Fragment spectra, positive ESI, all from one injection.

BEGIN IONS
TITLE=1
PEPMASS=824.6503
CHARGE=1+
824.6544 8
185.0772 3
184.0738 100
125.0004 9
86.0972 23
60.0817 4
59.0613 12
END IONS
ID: Ion C48H91NO7P+, likely [M+H]+ of C48H90NO7P; structure open. Likely class: Glycerophospholipids. It comes off at 847 s.

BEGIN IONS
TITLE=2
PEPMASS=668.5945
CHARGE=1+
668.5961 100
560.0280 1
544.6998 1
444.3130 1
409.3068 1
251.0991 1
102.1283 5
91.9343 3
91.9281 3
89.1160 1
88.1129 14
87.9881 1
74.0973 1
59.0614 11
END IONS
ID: Lipid Cer 42:3;O2 (C42H79NO3, [M+Na]+); chains and positions are not fixed. Another ion of the same compound would help confirm this. It comes off at 847 s.

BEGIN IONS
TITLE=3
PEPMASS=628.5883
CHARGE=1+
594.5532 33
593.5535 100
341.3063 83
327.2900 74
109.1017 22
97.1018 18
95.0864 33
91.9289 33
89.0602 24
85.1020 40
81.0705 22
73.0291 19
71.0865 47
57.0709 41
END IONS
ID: Composition C38H78NO5+; not identified further. It comes off at 883 s.

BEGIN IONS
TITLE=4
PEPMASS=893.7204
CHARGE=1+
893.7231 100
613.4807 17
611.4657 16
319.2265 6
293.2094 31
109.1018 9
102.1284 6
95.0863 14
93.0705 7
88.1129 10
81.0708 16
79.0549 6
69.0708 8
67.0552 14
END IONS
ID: Peaks explained: 613.4807 C37H66NaO5+, 293.2094 C16H30NaO3+, 81.0708 C6H9+. Tentative composition C55H98NaO7+. It comes off at 900 s.

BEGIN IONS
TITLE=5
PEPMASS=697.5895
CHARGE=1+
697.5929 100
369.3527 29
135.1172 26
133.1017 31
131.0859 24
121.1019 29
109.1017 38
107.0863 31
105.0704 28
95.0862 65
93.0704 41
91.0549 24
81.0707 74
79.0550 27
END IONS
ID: Composition C49H77O2+; not identified further. Another ion of the same compound would help confirm this. It comes off at 995 s.

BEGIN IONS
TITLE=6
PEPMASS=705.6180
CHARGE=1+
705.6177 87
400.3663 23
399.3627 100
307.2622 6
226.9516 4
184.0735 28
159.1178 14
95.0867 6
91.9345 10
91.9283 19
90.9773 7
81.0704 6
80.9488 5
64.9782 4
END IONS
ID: Ion C46H82NaO3+, likely [M+Na]+ of C46H82O3; structure open. Another ion of the same compound would help confirm this. It comes off at 1045 s.

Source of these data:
Organism or sample type: Homo sapiens
Instrument: Q-Exactive
Preparation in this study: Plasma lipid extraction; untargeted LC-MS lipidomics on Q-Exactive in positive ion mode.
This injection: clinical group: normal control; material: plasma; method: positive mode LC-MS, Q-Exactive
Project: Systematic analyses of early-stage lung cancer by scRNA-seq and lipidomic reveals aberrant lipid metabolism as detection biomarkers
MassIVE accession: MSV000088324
